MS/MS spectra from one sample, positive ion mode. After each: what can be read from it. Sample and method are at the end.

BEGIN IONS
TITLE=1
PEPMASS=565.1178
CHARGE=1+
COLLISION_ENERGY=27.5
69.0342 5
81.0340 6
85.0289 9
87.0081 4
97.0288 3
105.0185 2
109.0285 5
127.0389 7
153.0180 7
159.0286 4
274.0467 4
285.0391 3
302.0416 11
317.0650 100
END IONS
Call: Isorhamnetin 3-(6''-malonylglucoside), COc1cc(-c2oc3cc(O)cc(O)c3c(=O)c2OC2OC(COC(=O)CC(=O)O)C(O)C(O)C2O)ccc1O or a close isomer (C25H24O15, [M+H]+). Class: Flavonoids.
Candidates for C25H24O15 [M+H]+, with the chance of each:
- Isorhamnetin 3-(6''-malonylglucoside), COc1cc(-c2oc3cc(O)cc(O)c3c(=O)c2OC2OC(COC(=O)CC(=O)O)C(O)C(O)C2O)ccc1O, p=0.48
- other, p=0.52

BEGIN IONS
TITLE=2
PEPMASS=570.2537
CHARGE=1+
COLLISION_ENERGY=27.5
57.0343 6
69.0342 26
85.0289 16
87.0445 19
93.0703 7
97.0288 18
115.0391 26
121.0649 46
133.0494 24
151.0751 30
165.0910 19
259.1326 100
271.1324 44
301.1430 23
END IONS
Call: Assigned ions: 271.1324 C17H19O3+, 259.1326 C16H19O3+, 151.0751 C9H11O2+, 121.0649 C8H9O+. Likely formula C27H36O12 ([M+NH4]+, ion C27H40NO12+). Class: Stilbenes.

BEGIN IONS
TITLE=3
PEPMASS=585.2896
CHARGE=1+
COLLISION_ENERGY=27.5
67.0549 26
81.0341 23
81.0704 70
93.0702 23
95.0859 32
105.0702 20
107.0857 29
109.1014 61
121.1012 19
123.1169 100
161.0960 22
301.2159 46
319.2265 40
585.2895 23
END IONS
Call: Main product ions: 319.2265 C20H31O3+, 301.2159 C20H29O2+, 123.1169 C9H15+, 109.1014 C8H13+, 95.0859 C7H11+, 81.0704 C6H9+. The ion is C29H45O12+.

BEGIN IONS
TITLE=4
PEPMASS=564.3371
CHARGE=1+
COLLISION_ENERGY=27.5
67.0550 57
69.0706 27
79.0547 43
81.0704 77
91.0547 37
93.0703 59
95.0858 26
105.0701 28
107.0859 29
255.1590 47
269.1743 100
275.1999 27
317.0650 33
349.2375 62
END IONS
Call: Likely formula C27H46O11 ([M+NH4]+, ion C27H50NO11+).

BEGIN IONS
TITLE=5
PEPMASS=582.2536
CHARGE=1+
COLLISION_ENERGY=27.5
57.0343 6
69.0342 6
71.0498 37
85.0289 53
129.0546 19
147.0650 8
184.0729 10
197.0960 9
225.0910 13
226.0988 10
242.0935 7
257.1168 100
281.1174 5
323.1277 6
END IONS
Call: Fragments: 257.1168 C16H17O3+, 225.0910 C15H13O2+, 197.0960 C14H13O+, 129.0546 C6H9O3+, 85.0289 C4H5O2+, 71.0498 C4H7O+. Likely formula C28H36O12 ([M+NH4]+, ion C28H40NO12+).
Candidates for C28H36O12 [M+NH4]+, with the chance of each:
- COc1ccc(C=Cc2cc(OC)cc(OC3OC(COC4OC(C)C(O)C(O)C4O)C(O)C(O)C3O)c2)cc1, p=0.08
- COc1cc(C=Cc2ccc(OC3OC(COC4OC(C)C(O)C(O)C4O)C(O)C(O)C3O)cc2)cc(OC)c1, p=0.06
- other, p=0.86

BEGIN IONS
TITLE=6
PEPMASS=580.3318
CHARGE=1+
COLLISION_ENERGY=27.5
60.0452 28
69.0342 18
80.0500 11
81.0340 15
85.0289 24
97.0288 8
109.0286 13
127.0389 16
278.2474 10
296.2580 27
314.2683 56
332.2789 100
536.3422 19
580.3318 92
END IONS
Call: Likely formula C27H49NO12 ([M+H]+, ion C27H50NO12+).

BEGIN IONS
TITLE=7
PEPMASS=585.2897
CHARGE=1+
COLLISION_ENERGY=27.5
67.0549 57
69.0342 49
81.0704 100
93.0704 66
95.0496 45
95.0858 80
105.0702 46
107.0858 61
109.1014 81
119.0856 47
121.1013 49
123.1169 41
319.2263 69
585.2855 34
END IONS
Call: The ion is C29H45O12+.

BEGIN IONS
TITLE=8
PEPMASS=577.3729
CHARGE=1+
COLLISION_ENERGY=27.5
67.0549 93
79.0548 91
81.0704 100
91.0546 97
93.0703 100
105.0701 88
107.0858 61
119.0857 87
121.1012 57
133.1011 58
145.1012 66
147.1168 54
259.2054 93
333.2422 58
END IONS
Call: The ion is C33H53O8+.

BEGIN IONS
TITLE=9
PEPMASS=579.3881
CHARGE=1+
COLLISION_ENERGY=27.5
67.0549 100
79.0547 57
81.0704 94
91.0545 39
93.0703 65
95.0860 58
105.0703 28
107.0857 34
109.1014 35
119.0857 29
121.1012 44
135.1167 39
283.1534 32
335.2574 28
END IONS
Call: Assigned ions: 93.0703 C7H9+, 81.0704 C6H9+, 67.0549 C5H7+. The ion is C33H55O8+.

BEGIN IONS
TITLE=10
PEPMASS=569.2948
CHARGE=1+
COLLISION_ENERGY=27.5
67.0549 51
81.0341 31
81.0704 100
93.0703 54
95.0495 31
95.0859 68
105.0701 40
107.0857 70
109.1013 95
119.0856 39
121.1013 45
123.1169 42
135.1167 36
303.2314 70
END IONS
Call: Likely formula C29H44O11 ([M+H]+, ion C29H45O11+).

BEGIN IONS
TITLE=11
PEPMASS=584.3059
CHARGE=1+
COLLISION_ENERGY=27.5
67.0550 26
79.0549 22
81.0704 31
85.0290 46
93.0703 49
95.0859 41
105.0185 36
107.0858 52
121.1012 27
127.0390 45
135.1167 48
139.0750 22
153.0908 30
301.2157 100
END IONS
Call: [M+NH4]+ of C29H42O11; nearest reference C1(=C)CCC2C(C)(COC3OC(COC(=O)CC(=O)O)C(O)C(O)C3O)CCCC2(C)C1CCC1=CCOC1=O, or a close isomer. Class: Lipids and lipid-like molecules > Prenol lipids.

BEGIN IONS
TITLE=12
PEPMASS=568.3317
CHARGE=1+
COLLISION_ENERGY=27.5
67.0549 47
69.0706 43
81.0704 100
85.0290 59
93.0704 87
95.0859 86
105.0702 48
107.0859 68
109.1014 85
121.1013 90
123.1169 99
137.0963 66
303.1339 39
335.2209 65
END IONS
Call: The ion is C26H50NO12+.

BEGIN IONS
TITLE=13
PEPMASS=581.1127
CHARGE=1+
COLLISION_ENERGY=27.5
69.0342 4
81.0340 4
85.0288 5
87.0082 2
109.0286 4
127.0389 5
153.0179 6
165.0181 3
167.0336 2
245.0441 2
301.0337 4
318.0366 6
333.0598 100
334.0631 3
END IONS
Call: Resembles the [M+H]+ spectrum of Quercetin 3-O-malonylglucoside (O=C(O)CC(=O)OCC1OC(Oc2c(-c3ccc(O)c(O)c3)oc3cc(O)cc(O)c3c2=O)C(O)C(O)C1O, m/z 551.1031); the precursor differs by +CH2O. (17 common, 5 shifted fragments) So [M+H]+ of C25H24O16. The link is tentative.

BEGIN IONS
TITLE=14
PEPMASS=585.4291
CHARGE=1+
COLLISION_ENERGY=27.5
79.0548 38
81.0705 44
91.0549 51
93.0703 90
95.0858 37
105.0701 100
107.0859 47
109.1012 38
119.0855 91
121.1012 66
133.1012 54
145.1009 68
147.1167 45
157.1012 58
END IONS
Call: The ion is C40H57O3+. Class: Prenol lipids.

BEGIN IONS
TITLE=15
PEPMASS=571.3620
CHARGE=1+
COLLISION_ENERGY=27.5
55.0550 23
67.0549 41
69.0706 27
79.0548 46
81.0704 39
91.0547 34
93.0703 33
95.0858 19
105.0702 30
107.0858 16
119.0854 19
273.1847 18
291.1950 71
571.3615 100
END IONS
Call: The ion is C34H51O7+.

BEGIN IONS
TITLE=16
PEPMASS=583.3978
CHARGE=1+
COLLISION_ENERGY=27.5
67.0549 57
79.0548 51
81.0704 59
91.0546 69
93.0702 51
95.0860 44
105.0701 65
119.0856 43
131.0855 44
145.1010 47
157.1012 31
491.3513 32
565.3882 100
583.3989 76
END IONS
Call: Tentative composition C36H55O6+.

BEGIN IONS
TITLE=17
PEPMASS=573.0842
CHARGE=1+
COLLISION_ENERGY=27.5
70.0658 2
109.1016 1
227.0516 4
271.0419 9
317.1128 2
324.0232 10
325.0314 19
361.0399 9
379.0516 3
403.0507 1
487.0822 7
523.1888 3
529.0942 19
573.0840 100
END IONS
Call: [M+Na]+ of C24H22O15. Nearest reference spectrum Quercetin 3-O-malonylglucoside, O=C(O)CC(=O)OCC1OC(Oc2c(-c3ccc(O)c(O)c3)oc3cc(O)cc(O)c3c2=O)C(O)C(O)C1O; the fit is partial, so an isomer is as likely.

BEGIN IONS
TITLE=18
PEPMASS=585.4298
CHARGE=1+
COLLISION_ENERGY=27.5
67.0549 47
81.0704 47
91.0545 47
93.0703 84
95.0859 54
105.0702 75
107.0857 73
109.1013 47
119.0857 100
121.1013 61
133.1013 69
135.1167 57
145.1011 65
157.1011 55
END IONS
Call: Fragment formulas: 119.0857 C9H11+, 105.0702 C8H9+, 93.0703 C7H9+. Level 3: C40H56O3 | [M+H]+ | Antheraxanthin or isomer | CC(C=CC=C(C)C=CC1=C(C)CC(O)CC1(C)C)=CC=CC=C(C)C=CC=C(C)C=CC12OC1(C)CC(O)CC2(C)C. Class: Lipids and lipid-like molecules / Prenol lipids.

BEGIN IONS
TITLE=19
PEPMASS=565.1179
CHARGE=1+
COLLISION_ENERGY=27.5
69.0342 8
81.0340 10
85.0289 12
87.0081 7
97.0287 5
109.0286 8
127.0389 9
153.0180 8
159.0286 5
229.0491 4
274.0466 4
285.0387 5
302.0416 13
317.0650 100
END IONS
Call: Isorhamnetin 3-(6''-malonylglucoside), COc1cc(-c2oc3cc(O)cc(O)c3c(=O)c2OC2OC(COC(=O)CC(=O)O)C(O)C(O)C2O)ccc1O or a close isomer (C25H24O15, [M+H]+). Class: Flavonoids.
Candidates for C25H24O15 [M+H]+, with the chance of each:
- Isorhamnetin 3-(6''-malonylglucoside), COc1cc(-c2oc3cc(O)cc(O)c3c(=O)c2OC2OC(COC(=O)CC(=O)O)C(O)C(O)C2O)ccc1O, p=0.48
- other, p=0.52

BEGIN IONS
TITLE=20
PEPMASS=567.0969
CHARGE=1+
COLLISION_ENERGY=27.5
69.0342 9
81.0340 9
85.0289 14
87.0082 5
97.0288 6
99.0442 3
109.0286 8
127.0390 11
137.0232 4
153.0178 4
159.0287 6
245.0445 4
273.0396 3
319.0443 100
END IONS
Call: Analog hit: Quercetin 3-O-malonylglucoside | O=C(O)CC(=O)OCC1OC(Oc2c(-c3ccc(O)c(O)c3)oc3cc(O)cc(O)c3c2=O)C(O)C(O)C1O | [M+H]+ | delta +15.9949 | +O. (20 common, 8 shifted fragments) Formula C24H22O16, [M+H]+. Reads as an extra oxygen (hydroxylated or oxidized form). The scaffold is a hypothesis.

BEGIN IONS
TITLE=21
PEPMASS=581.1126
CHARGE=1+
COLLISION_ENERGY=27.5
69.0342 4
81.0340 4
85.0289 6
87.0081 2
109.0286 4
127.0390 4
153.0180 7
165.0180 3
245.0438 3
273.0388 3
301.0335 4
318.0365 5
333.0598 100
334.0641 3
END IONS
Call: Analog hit: Quercetin 3-O-malonylglucoside | O=C(O)CC(=O)OCC1OC(Oc2c(-c3ccc(O)c(O)c3)oc3cc(O)cc(O)c3c2=O)C(O)C(O)C1O | [M+H]+ | delta +30.0106 | +CH2O. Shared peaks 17, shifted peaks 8. Formula C25H24O16, [M+H]+. The link is tentative.

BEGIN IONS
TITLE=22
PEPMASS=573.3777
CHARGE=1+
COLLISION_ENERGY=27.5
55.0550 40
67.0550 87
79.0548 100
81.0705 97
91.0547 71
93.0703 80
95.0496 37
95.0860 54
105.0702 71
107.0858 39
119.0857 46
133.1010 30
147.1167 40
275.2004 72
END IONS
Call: Main product ions: 275.2004 C18H27O2+, 93.0703 C7H9+, 91.0547 C7H7+, 81.0705 C6H9+, 79.0548 C6H7+, 67.0550 C5H7+. The ion is C34H53O7+.

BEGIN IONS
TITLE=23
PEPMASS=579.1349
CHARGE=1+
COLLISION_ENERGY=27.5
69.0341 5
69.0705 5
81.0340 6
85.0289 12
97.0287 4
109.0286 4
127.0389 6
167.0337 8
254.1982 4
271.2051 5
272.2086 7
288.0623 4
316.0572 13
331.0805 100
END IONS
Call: Likely formula C26H26O15 ([M+H]+, ion C26H27O15+).
Candidates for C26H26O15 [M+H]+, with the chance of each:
- COc1cc(O)c2c(=O)c(OC3OC(COC(=O)CC(=O)O)C(O)C(O)C3O)c(-c3ccc(O)c(OC)c3)oc2c1 (in silico), p=0.12
- other, p=0.88

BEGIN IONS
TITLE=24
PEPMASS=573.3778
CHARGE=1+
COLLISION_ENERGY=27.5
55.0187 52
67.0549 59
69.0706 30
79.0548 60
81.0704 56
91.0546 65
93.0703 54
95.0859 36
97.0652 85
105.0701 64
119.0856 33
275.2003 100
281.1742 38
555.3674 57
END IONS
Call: Peaks explained: 275.2003 C18H27O2+, 105.0701 C8H9+, 97.0652 C6H9O+, 91.0546 C7H7+, 79.0548 C6H7+, 67.0549 C5H7+. The ion is C34H53O7+.

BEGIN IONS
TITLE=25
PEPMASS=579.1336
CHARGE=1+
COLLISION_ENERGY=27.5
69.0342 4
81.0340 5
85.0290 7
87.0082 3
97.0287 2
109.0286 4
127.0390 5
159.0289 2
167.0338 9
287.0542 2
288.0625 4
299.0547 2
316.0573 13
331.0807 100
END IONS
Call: Likely formula C26H26O15 ([M+H]+, ion C26H27O15+). Class: Flavonoids.
Candidates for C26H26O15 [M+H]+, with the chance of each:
- COc1cc(O)c2c(=O)c(OC3OC(COC(=O)CC(=O)O)C(O)C(O)C3O)c(-c3ccc(O)c(OC)c3)oc2c1 (in silico), p=0.12
- other, p=0.88

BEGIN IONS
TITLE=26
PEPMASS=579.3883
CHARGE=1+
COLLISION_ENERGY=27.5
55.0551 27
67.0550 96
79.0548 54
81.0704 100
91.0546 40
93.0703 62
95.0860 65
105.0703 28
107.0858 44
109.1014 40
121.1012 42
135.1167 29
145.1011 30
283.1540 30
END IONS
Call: Fragment formulas: 95.0860 C7H11+, 81.0704 C6H9+, 67.0550 C5H7+. The ion is C33H55O8+.

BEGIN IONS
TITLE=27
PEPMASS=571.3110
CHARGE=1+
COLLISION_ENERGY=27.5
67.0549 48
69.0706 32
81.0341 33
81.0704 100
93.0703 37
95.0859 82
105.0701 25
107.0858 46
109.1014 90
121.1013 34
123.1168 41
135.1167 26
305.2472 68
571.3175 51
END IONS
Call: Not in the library, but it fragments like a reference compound (C=C1CCC2C(C)(COC3OC(COC(=O)CC(=O)O)C(O)C(O)C3O)CCCC2(C)C1CCC1=CCOC1=O) offset by +4.0313 = +H4. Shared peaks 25, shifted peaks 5. So [M+H]+ of C29H46O11. The link is tentative.

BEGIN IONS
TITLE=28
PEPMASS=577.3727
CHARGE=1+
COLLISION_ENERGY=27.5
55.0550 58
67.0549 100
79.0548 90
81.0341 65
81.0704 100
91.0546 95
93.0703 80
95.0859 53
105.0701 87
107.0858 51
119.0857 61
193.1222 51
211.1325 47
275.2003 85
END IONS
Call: The ion is C33H53O8+.

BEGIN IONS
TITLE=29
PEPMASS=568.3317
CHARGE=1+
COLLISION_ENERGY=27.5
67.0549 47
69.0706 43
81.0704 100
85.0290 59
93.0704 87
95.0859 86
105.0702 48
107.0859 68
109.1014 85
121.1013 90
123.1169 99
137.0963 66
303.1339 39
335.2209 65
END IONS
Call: The ion is C26H50NO12+.

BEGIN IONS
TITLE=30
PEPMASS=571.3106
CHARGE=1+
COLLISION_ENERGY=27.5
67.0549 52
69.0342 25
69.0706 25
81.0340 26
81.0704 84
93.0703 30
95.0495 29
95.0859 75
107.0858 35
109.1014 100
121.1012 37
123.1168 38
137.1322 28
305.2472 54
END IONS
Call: Peaks explained: 109.1014 C8H13+, 81.0704 C6H9+. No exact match. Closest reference: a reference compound, C=C1CCC2C(C)(COC3OC(COC(=O)CC(=O)O)C(O)C(O)C3O)CCCC2(C)C1CCC1=CCOC1=O ([M+H]+ 567.2800), shifted by +4.0313 (+H4). (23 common, 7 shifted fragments) Likely C29H46O11, observed as [M+H]+. Treat the relationship as a lead only.

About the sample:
Study organism: Dioscorea bulbifera
Acquired on: Q Exactive
Dataset: Reference metabolome of Dioscorea bulbifera, several tissues, redundant spectra removed
